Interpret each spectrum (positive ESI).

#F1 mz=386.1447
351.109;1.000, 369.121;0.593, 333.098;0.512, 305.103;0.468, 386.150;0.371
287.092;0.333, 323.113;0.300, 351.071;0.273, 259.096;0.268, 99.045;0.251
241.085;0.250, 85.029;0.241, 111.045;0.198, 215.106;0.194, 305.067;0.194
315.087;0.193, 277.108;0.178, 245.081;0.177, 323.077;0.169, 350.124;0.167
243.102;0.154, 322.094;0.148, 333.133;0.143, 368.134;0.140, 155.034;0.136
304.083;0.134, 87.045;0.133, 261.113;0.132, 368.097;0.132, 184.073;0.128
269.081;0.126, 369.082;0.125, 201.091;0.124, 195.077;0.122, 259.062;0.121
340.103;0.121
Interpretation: Ion C17H24NO9+, likely [M+NH4]+ of C17H20O9; structure open. Retention 1.9 min.
Assigned peaks: 85.029 = C4H5O2+; 87.045 = C4H7O2+; 99.045 = C5H7O2+; 111.045 = C6H7O2+; 155.034 = C7H7O4+; 184.073 = C9H12O4+•; 201.091 = C13H13O2+; 243.102 = C15H15O3+; 245.081 = C14H13O4+; 259.062 = C14H11O5+; 261.113 = C15H17O4+; 269.081 = C16H13O4+; 277.108 = C15H17O5+; 287.092 = C16H15O5+ (loss of CH9NO4); 304.083 = C15H14NO6+ (loss of C2H10O3); 305.067 = C15H13O7+ (loss of C2H11NO2); 305.103 = C16H17O6+ (loss of CH7NO3); 315.087 = C17H15O6+ (loss of H9NO3); 322.094 = C15H16NO7+ (loss of C2H8O2); 323.077 = C15H15O8+ (loss of C2H9NO); 323.113 = C16H19O7+ (loss of CH5NO2); 333.098 = C17H17O7+ (loss of 2 H2O + NH3); 340.103 = C15H18NO8+ (loss of C2H6O); 350.124 = C17H20NO7+ (loss of 2 H2O); 351.109 = C17H19O8+ (loss of H2O + NH3); 368.134 = C17H22NO8+ (loss of H2O); 386.150 = precursor

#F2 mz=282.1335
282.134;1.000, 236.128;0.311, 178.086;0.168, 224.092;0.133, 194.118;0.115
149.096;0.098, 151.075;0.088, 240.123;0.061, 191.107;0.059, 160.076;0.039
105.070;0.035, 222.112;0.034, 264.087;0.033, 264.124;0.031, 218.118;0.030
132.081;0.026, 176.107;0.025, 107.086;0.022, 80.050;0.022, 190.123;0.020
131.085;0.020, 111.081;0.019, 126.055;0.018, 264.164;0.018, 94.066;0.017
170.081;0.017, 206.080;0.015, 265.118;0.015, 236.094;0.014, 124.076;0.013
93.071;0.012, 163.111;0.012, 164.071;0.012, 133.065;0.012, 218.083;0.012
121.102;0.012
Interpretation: Ion C14H20NO5+, likely [M+H]+ of C14H19NO5; structure open. Retention 1.9 min.
Assigned peaks: 80.050 = C5H6N+; 93.071 = C7H9+; 94.066 = C6H8N+; 105.070 = C8H9+; 107.086 = C8H11+; 111.081 = C7H11O+; 124.076 = C7H10NO+; 126.055 = C6H8NO2+; 131.085 = C10H11+; 132.081 = C9H10N+; 149.096 = C10H13O+; 151.075 = C9H11O2+; 160.076 = C10H10NO+; 170.081 = C8H12NO3+; 176.107 = C11H14NO+; 178.086 = C10H12NO2+; 190.123 = C12H16NO+ (loss of C2H4O4); 191.107 = C12H15O2+ (loss of C2H5NO3); 194.118 = C11H16NO2+ (loss of C3H4O3); 218.118 = C13H16NO2+ (loss of CH2O2 + H2O); 224.092 = C11H14NO4+ (loss of C3H6O); 236.128 = C13H18NO3+ (loss of CH2O2); 240.123 = C12H18NO4+ (loss of C2H2O); 264.124 = C14H18NO4+ (loss of H2O); 282.134 = precursor
Ranked candidates for C14H19NO5 [M+H]+: CC(=O)C=CC=C(C)C1CNC(C(=O)O)C1CC(=O)O (in silico) 22%; not listed 78%

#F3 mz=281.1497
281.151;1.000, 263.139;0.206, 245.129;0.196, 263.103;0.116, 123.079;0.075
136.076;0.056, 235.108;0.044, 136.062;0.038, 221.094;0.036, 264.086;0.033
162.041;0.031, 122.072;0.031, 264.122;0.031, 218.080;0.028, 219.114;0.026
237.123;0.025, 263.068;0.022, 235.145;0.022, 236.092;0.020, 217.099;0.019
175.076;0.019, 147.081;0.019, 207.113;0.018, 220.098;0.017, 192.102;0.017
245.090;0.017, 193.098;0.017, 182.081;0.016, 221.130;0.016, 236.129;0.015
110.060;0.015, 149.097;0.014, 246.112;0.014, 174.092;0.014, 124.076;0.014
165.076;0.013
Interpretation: Ion formula C14H21N2O4+; adduct and structure open. Retention 1.9 min.
Assigned peaks: 110.060 = C6H8NO+; 124.076 = C7H10NO+; 136.076 = C8H10NO+; 147.081 = C10H11O+; 149.097 = C10H13O+; 174.092 = C11H12NO+; 175.076 = C11H11O2+; 182.081 = C9H12NO3+ (loss of C5H9NO); 192.102 = C11H14NO2+ (loss of C3H7NO2); 193.098 = C10H13N2O2+ (loss of C4H8O2); 207.113 = C11H15N2O2+ (loss of C3H6O2); 219.114 = C12H15N2O2+ (loss of C2H6O2); 220.098 = C12H14NO3+ (loss of C2H7NO); 221.130 = C12H17N2O2+ (loss of C2H4O2); 235.108 = C12H15N2O3+ (loss of C2H6O); 235.145 = C13H19N2O2+ (loss of CH2O2); 236.092 = C12H14NO4+ (loss of C2H7N); 236.129 = C13H18NO3+ (loss of CH3NO); 237.123 = C12H17N2O3+ (loss of C2H4O); 245.129 = C14H17N2O2+ (loss of 2 H2O); 246.112 = C14H16NO3+ (loss of H2O + NH3); 263.139 = C14H19N2O3+ (loss of H2O); 281.151 = precursor

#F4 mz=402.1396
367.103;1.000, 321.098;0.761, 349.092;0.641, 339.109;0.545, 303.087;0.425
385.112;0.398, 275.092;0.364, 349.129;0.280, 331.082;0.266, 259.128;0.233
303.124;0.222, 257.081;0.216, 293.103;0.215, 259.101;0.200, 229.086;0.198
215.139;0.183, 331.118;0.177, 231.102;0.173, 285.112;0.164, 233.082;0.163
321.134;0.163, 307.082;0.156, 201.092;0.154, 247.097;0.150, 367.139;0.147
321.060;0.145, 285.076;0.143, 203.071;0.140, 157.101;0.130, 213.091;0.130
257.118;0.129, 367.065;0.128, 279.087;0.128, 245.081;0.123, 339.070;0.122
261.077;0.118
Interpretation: Ion C17H24NO10+, likely [M+NH4]+ of C17H20O10; structure open. Retention 2.0 min.
Assigned peaks: 157.101 = C12H13+; 201.092 = C13H13O2+; 203.071 = C12H11O3+; 213.091 = C14H13O2+; 229.086 = C14H13O3+; 231.102 = C14H15O3+; 233.082 = C13H13O4+; 245.081 = C14H13O4+; 247.097 = C14H15O4+; 257.081 = C15H13O4+; 257.118 = C16H17O3+; 261.077 = C14H13O5+; 275.092 = C15H15O5+; 279.087 = C14H15O6+; 285.076 = C16H13O5+; 293.103 = C15H17O6+; 303.087 = C16H15O6+ (loss of CH9NO4); 307.082 = C15H15O7+ (loss of C2H9NO3); 321.098 = C16H17O7+ (loss of CH7NO3); 331.082 = C17H15O7+ (loss of H9NO3); 339.109 = C16H19O8+ (loss of CH5NO2); 349.092 = C17H17O8+ (loss of 2 H2O + NH3); 367.103 = C17H19O9+ (loss of H2O + NH3)

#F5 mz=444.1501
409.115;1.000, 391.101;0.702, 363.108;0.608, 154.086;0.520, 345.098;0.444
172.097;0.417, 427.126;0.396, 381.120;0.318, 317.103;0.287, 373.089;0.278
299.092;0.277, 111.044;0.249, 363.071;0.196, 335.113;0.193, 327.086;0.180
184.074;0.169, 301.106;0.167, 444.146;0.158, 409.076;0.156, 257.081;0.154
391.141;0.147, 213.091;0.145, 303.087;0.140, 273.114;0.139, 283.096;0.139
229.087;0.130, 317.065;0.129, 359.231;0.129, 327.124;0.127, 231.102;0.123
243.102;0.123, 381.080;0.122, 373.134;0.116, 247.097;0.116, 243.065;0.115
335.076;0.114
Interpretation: Ion formula C19H26NO11+; adduct and structure open. Retention 2.0 min.
Assigned peaks: 111.044 = C6H7O2+; 154.086 = C8H12NO2+; 172.097 = C8H14NO3+; 184.074 = C9H12O4+•; 213.091 = C14H13O2+; 229.087 = C14H13O3+; 231.102 = C14H15O3+; 243.065 = C14H11O4+; 243.102 = C15H15O3+; 247.097 = C14H15O4+; 299.092 = C17H15O5+; 303.087 = C16H15O6+; 317.103 = C17H17O6+; 335.113 = C17H19O7+; 345.098 = C18H17O7+ (loss of CH9NO4); 363.108 = C18H19O8+ (loss of CH7NO3); 381.120 = C18H21O9+ (loss of CH5NO2); 409.115 = C19H21O10+ (loss of H2O + NH3)

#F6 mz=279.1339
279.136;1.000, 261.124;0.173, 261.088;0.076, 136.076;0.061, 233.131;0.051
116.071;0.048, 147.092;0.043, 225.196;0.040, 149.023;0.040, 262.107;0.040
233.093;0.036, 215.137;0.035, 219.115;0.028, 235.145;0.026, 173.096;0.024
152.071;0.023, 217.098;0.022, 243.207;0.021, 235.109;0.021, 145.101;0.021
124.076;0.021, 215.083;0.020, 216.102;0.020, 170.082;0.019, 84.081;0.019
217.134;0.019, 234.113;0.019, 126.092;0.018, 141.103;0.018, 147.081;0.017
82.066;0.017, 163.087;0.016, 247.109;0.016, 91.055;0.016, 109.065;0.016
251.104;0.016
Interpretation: Ion formula C14H19N2O4+; adduct and structure open. Retention 2.0 min.
Assigned peaks: 82.066 = C5H8N+; 84.081 = C5H10N+; 91.055 = C7H7+; 109.065 = C7H9O+; 116.071 = C5H10NO2+; 124.076 = C7H10NO+; 126.092 = C7H12NO+; 136.076 = C8H10NO+; 141.103 = C7H13N2O+; 147.081 = C10H11O+; 147.092 = C9H11N2+; 149.023 = C8H5O3+; 152.071 = C8H10NO2+; 163.087 = C9H11N2O+; 170.082 = C8H12NO3+; 173.096 = C12H13O+; 215.083 = C12H11N2O2+ (loss of C2H8O2); 216.102 = C13H14NO2+ (loss of CH5NO2); 217.098 = C12H13N2O2+ (loss of C2H6O2); 217.134 = C13H17N2O+ (loss of CH2O3); 233.093 = C12H13N2O3+ (loss of C2H6O); 234.113 = C13H16NO3+ (loss of CH3NO); 235.109 = C12H15N2O3+ (loss of C2H4O); 235.145 = C13H19N2O2+ (loss of CO2); 247.109 = C13H15N2O3+ (loss of CH4O); 251.104 = C12H15N2O4+ (loss of C2H4); 261.124 = C14H17N2O3+ (loss of H2O); 279.136 = precursor

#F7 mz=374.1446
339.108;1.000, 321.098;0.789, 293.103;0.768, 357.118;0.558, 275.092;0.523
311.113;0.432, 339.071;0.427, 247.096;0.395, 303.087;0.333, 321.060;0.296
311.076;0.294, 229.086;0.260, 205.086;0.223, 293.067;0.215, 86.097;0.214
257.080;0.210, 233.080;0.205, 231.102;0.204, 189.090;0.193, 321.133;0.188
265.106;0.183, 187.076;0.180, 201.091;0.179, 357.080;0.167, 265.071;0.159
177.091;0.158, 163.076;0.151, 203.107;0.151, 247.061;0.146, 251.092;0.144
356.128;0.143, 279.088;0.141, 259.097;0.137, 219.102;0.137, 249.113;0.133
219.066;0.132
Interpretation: Ion formula C16H24NO9+; adduct and structure open. Retention 2.0 min.
Assigned peaks: 163.076 = C10H11O2+; 177.091 = C11H13O2+; 187.076 = C12H11O2+; 201.091 = C13H13O2+; 203.107 = C13H15O2+; 205.086 = C12H13O3+; 219.102 = C13H15O3+; 229.086 = C14H13O3+; 231.102 = C14H15O3+; 247.061 = C13H11O5+; 247.096 = C14H15O4+; 249.113 = C14H17O4+; 251.092 = C13H15O5+; 259.097 = C15H15O4+; 265.071 = C13H13O6+; 275.092 = C15H15O5+ (loss of CH9NO4); 293.067 = C14H13O7+ (loss of C2H11NO2); 293.103 = C15H17O6+ (loss of CH7NO3); 303.087 = C16H15O6+ (loss of H9NO3); 311.113 = C15H19O7+ (loss of CH5NO2); 321.098 = C16H17O7+ (loss of 2 H2O + NH3); 339.108 = C16H19O8+ (loss of H2O + NH3); 357.118 = C16H21O9+ (loss of NH3)

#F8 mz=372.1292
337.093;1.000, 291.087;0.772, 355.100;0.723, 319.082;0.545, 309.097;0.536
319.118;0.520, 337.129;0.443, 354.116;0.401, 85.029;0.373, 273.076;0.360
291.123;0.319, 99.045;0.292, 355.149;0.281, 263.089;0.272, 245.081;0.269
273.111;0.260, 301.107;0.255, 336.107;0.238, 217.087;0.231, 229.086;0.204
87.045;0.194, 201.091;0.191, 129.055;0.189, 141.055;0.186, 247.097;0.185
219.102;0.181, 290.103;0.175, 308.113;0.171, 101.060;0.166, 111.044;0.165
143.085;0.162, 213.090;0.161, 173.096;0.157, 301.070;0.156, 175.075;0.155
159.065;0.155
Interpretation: Ion formula C16H22NO9+; adduct and structure open. Retention 2.0 min.
Assigned peaks: 85.029 = C4H5O2+; 87.045 = C4H7O2+; 99.045 = C5H7O2+; 101.060 = C5H9O2+; 111.044 = C6H7O2+; 129.055 = C6H9O3+; 141.055 = C7H9O3+; 143.085 = C11H11+; 159.065 = C7H11O4+; 173.096 = C12H13O+; 175.075 = C11H11O2+; 201.091 = C13H13O2+; 217.087 = C13H13O3+; 219.102 = C13H15O3+; 229.086 = C14H13O3+; 245.081 = C14H13O4+; 247.097 = C14H15O4+; 273.076 = C15H13O5+ (loss of CH9NO4); 290.103 = C15H16NO5+ (loss of CH6O4); 291.087 = C15H15O6+ (loss of CH7NO3); 308.113 = C15H18NO6+ (loss of CH2O2 + H2O); 319.082 = C16H15O7+ (loss of 2 H2O + NH3); 337.093 = C16H17O8+ (loss of H2O + NH3)

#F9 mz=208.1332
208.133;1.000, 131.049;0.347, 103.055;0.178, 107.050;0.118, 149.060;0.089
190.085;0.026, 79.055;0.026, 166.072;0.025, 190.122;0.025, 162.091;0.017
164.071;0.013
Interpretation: Ion formula C12H18NO2+; adduct and structure open. Retention 2.0 min.
Assigned peaks: 79.055 = C6H7+; 103.055 = C8H7+; 107.050 = C7H7O+; 131.049 = C9H7O+ (loss of C3H11NO); 149.060 = C9H9O2+ (loss of C3H9N); 162.091 = C10H12NO+ (loss of C2H6O); 190.122 = C12H16NO+ (loss of H2O); 208.133 = precursor

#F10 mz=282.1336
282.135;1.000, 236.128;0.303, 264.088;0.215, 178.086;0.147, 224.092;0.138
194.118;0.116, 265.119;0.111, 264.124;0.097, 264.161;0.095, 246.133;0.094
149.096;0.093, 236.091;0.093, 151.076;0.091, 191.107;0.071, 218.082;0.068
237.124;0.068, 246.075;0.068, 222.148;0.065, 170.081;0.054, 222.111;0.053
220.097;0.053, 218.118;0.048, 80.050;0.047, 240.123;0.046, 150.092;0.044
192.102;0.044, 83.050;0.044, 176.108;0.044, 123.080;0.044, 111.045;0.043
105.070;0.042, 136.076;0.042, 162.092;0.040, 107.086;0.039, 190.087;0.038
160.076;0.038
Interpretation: Ion formula C14H20NO5+; adduct and structure open. Another ion of the same compound would help confirm this. Retention 2.0 min.
Assigned peaks: 80.050 = C5H6N+; 83.050 = C5H7O+; 105.070 = C8H9+; 107.086 = C8H11+; 111.045 = C6H7O2+; 123.080 = C8H11O+; 136.076 = C8H10NO+; 149.096 = C10H13O+; 150.092 = C9H12NO+; 151.076 = C9H11O2+; 160.076 = C10H10NO+; 162.092 = C10H12NO+; 170.081 = C8H12NO3+; 176.108 = C11H14NO+; 178.086 = C10H12NO2+; 190.087 = C11H12NO2+ (loss of C3H8O3); 191.107 = C12H15O2+ (loss of C2H5NO3); 192.102 = C11H14NO2+ (loss of C3H6O3); 194.118 = C11H16NO2+ (loss of C3H4O3); 218.082 = C12H12NO3+ (loss of C2H8O2); 218.118 = C13H16NO2+ (loss of CH2O2 + H2O); 220.097 = C12H14NO3+ (loss of C2H6O2); 224.092 = C11H14NO4+ (loss of C3H6O); 236.128 = C13H18NO3+ (loss of CH2O2); 240.123 = C12H18NO4+ (loss of C2H2O); 264.124 = C14H18NO4+ (loss of H2O); 282.135 = precursor

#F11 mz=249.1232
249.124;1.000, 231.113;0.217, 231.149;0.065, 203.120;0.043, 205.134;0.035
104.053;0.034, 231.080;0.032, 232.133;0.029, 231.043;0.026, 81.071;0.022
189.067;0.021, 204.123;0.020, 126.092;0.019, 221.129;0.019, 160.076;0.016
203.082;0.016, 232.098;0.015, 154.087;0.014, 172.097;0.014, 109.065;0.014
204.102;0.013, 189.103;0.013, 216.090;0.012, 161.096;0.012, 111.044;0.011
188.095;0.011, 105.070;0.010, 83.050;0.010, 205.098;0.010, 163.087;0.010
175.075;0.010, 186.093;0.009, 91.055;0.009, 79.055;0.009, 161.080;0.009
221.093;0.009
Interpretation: Ion formula C13H17N2O3+; adduct and structure open. Retention 2.1 min.
Assigned peaks: 79.055 = C6H7+; 81.071 = C6H9+; 83.050 = C5H7O+; 91.055 = C7H7+; 105.070 = C8H9+; 109.065 = C7H9O+; 111.044 = C6H7O2+; 126.092 = C7H12NO+; 154.087 = C8H12NO2+ (loss of C5H5NO); 160.076 = C10H10NO+ (loss of C3H7NO2); 163.087 = C9H11N2O+ (loss of C4H6O2); 172.097 = C8H14NO3+ (loss of C5H3N); 186.093 = C12H12NO+ (loss of CH5NO2); 189.067 = C10H9N2O2+ (loss of C3H8O); 189.103 = C11H13N2O+ (loss of C2H4O2); 203.082 = C11H11N2O2+ (loss of C2H6O); 204.102 = C12H14NO2+ (loss of CH3NO); 205.098 = C11H13N2O2+ (loss of C2H4O); 205.134 = C12H17N2O+ (loss of CO2); 221.129 = C12H17N2O2+ (loss of CO); 231.113 = C13H15N2O2+ (loss of H2O); 232.098 = C13H14NO3+ (loss of NH3); 249.124 = precursor

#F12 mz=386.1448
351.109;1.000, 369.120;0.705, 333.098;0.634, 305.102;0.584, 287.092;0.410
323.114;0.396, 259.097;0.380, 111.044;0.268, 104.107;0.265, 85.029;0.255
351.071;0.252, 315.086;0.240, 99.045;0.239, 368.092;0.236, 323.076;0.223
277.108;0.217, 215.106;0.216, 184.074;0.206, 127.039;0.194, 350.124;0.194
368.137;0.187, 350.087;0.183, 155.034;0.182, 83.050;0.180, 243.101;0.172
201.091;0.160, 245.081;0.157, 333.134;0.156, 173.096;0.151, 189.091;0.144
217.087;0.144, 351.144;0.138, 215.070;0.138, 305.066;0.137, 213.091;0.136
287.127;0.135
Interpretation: Ion formula C17H24NO9+; adduct and structure open. Retention 2.1 min.
Assigned peaks: 83.050 = C5H7O+; 85.029 = C4H5O2+; 99.045 = C5H7O2+; 111.044 = C6H7O2+; 127.039 = C6H7O3+; 155.034 = C7H7O4+; 173.096 = C12H13O+; 184.074 = C9H12O4+•; 189.091 = C12H13O2+; 201.091 = C13H13O2+; 213.091 = C14H13O2+; 217.087 = C13H13O3+; 243.101 = C15H15O3+; 245.081 = C14H13O4+; 259.097 = C15H15O4+; 277.108 = C15H17O5+; 287.092 = C16H15O5+ (loss of CH9NO4); 305.066 = C15H13O7+ (loss of C2H11NO2); 305.102 = C16H17O6+ (loss of CH7NO3); 315.086 = C17H15O6+ (loss of H9NO3); 323.076 = C15H15O8+ (loss of C2H9NO); 323.114 = C16H19O7+ (loss of CH5NO2); 333.098 = C17H17O7+ (loss of 2 H2O + NH3); 350.124 = C17H20NO7+ (loss of 2 H2O); 351.109 = C17H19O8+ (loss of H2O + NH3); 369.120 = C17H21O9+ (loss of NH3)

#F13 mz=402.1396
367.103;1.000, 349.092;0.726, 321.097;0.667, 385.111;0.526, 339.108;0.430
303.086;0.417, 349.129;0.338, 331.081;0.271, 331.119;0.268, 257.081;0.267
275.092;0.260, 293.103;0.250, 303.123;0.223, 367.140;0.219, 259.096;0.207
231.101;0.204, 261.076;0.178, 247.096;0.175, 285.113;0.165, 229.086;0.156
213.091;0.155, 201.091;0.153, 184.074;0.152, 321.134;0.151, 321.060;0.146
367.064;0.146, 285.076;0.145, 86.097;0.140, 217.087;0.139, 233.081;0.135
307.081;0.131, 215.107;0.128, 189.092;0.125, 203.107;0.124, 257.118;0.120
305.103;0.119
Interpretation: Ion C17H24NO10+, likely [M+NH4]+ of C17H20O10; structure open. Retention 2.1 min.
Assigned peaks: 184.074 = C9H12O4+•; 189.092 = C12H13O2+; 201.091 = C13H13O2+; 203.107 = C13H15O2+; 213.091 = C14H13O2+; 215.107 = C14H15O2+; 217.087 = C13H13O3+; 229.086 = C14H13O3+; 231.101 = C14H15O3+; 233.081 = C13H13O4+; 257.081 = C15H13O4+; 257.118 = C16H17O3+; 261.076 = C14H13O5+; 275.092 = C15H15O5+; 285.076 = C16H13O5+; 293.103 = C15H17O6+; 303.086 = C16H15O6+ (loss of CH9NO4); 305.103 = C16H17O6+ (loss of CH7NO4); 307.081 = C15H15O7+ (loss of C2H9NO3); 321.097 = C16H17O7+ (loss of CH7NO3); 339.108 = C16H19O8+ (loss of CH5NO2); 367.103 = C17H19O9+ (loss of H2O + NH3)

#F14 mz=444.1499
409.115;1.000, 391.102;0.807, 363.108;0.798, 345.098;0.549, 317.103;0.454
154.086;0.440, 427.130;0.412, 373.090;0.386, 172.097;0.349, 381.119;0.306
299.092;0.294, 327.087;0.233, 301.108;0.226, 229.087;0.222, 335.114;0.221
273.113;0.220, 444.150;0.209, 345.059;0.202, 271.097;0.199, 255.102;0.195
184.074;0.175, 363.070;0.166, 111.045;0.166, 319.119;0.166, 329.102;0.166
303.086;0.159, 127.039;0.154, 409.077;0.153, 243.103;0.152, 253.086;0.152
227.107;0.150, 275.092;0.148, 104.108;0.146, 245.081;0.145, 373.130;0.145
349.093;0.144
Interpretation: Ion formula C19H26NO11+; adduct and structure open. Retention 2.1 min.
Assigned peaks: 111.045 = C6H7O2+; 127.039 = C6H7O3+; 154.086 = C8H12NO2+; 172.097 = C8H14NO3+; 184.074 = C9H12O4+•; 227.107 = C15H15O2+; 229.087 = C14H13O3+; 243.103 = C15H15O3+; 245.081 = C14H13O4+; 255.102 = C16H15O3+; 271.097 = C16H15O4+; 273.113 = C16H17O4+; 275.092 = C15H15O5+; 299.092 = C17H15O5+; 301.108 = C17H17O5+; 303.086 = C16H15O6+; 317.103 = C17H17O6+; 319.119 = C17H19O6+; 327.087 = C18H15O6+; 329.102 = C18H17O6+; 335.114 = C17H19O7+; 345.098 = C18H17O7+ (loss of CH9NO4); 349.093 = C17H17O8+ (loss of C2H9NO3); 363.108 = C18H19O8+ (loss of CH7NO3); 381.119 = C18H21O9+ (loss of CH5NO2); 409.115 = C19H21O10+ (loss of H2O + NH3); 444.150 = precursor

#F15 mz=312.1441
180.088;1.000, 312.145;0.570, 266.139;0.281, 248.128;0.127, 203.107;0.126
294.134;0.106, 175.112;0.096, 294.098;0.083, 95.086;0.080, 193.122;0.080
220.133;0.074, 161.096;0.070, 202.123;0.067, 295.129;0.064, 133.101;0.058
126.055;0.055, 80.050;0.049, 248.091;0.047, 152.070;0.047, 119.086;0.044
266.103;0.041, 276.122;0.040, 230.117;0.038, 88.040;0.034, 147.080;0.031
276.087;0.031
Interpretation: Ion C15H22NO6+, likely [M+H]+ of C15H21NO6; structure open. Retention 2.1 min.
Assigned peaks: 80.050 = C5H6N+; 95.086 = C7H11+; 119.086 = C9H11+; 126.055 = C6H8NO2+; 152.070 = C8H10NO2+; 161.096 = C11H13O+; 175.112 = C12H15O+; 180.088 = C6H14NO5+; 193.122 = C12H17O2+; 202.123 = C13H16NO+; 203.107 = C13H15O2+; 220.133 = C13H18NO2+ (loss of C2H4O4); 248.128 = C14H18NO3+ (loss of CH2O2 + H2O); 266.103 = C13H16NO5+ (loss of C2H6O); 266.139 = C14H20NO4+ (loss of CH2O2); 294.134 = C15H20NO5+ (loss of H2O); 312.145 = precursor
Ranked candidates for C15H21NO6 [M+H]+: Domoic acid, CC(=CC=CC(C)C(=O)O)C1CNC(C(=O)O)C1CC(=O)O 23%; not listed 77%

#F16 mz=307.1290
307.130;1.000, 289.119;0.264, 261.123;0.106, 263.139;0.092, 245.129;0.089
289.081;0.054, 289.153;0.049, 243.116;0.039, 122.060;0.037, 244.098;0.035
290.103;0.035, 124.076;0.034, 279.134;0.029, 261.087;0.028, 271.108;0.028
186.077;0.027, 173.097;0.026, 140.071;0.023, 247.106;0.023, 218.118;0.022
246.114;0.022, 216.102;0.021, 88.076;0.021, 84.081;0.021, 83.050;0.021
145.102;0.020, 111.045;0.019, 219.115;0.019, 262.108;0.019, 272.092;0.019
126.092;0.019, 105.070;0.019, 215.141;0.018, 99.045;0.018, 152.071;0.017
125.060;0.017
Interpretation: Ion formula C15H19N2O5+; adduct and structure open. Retention 2.1 min.
Assigned peaks: 83.050 = C5H7O+; 84.081 = C5H10N+; 88.076 = C4H10NO+; 99.045 = C5H7O2+; 105.070 = C8H9+; 111.045 = C6H7O2+; 122.060 = C7H8NO+; 124.076 = C7H10NO+; 125.060 = C7H9O2+; 126.092 = C7H12NO+; 140.071 = C7H10NO2+; 152.071 = C8H10NO2+; 173.097 = C12H13O+; 186.077 = C8H12NO4+; 216.102 = C13H14NO2+ (loss of C2H5NO3); 218.118 = C13H16NO2+ (loss of C2H3NO3); 244.098 = C14H14NO3+ (loss of CH5NO2); 245.129 = C14H17N2O2+ (loss of CH2O3); 246.114 = C14H16NO3+ (loss of CH3NO2); 261.087 = C13H13N2O4+ (loss of C2H6O); 261.123 = C14H17N2O3+ (loss of CH2O2); 262.108 = C14H16NO4+ (loss of CH3NO); 263.139 = C14H19N2O3+ (loss of CO2); 272.092 = C15H14NO4+ (loss of H2O + NH3); 279.134 = C14H19N2O4+ (loss of CO); 289.119 = C15H17N2O4+ (loss of H2O); 290.103 = C15H16NO5+ (loss of NH3); 307.130 = precursor

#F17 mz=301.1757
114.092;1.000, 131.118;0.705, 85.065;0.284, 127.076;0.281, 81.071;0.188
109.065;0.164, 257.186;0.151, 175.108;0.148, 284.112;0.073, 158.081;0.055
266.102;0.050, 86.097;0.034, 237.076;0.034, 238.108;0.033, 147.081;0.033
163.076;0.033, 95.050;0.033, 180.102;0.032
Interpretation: Ion formula probably C14H25N2O5+. Retention 2.1 min.
Assigned peaks: 81.071 = C6H9+; 85.065 = C5H9O+; 109.065 = C7H9O+; 114.092 = C6H12NO+; 127.076 = C7H11O2+; 131.118 = C6H15N2O+; 158.081 = C7H12NO3+; 175.108 = C7H15N2O3+; 257.186 = C13H25N2O3+ (loss of CO2)

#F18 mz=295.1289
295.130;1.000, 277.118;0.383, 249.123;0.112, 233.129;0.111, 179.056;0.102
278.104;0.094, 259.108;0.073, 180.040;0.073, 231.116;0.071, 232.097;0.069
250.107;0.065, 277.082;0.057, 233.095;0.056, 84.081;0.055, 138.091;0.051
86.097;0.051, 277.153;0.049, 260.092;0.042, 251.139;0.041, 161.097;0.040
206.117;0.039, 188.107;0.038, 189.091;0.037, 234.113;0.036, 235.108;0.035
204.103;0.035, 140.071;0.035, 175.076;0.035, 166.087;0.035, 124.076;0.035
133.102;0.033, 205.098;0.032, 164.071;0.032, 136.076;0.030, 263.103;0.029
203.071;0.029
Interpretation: Ion formula C14H19N2O5+; adduct and structure open. Retention 2.1 min.
Assigned peaks: 84.081 = C5H10N+; 86.097 = C5H12N+; 124.076 = C7H10NO+; 136.076 = C8H10NO+; 138.091 = C8H12NO+; 140.071 = C7H10NO2+; 161.097 = C11H13O+; 164.071 = C9H10NO2+; 166.087 = C9H12NO2+; 175.076 = C11H11O2+; 188.107 = C12H14NO+; 189.091 = C12H13O2+; 203.071 = C12H11O3+ (loss of C2H8N2O2); 204.103 = C12H14NO2+ (loss of C2H5NO3); 205.098 = C11H13N2O2+ (loss of C3H6O3); 206.117 = C12H16NO2+ (loss of C2H3NO3); 232.097 = C13H14NO3+ (loss of CH5NO2); 233.129 = C13H17N2O2+ (loss of CH2O3); 234.113 = C13H16NO3+ (loss of CH3NO2); 235.108 = C12H15N2O3+ (loss of C2H4O2); 249.123 = C13H17N2O3+ (loss of CH2O2); 251.139 = C13H19N2O3+ (loss of CO2); 259.108 = C14H15N2O3+ (loss of 2 H2O); 260.092 = C14H14NO4+ (loss of H2O + NH3); 263.103 = C13H15N2O4+ (loss of CH4O); 277.118 = C14H17N2O4+ (loss of H2O); 278.104 = C14H16NO5+ (loss of NH3); 295.130 = precursor

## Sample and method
Source given for the study: environmental samples
Instrument: Q Exactive
Preparation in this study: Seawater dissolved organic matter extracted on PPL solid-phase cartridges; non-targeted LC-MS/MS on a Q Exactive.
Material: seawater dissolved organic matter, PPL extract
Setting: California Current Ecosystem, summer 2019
Extract: PPL solid-phase extraction
Project: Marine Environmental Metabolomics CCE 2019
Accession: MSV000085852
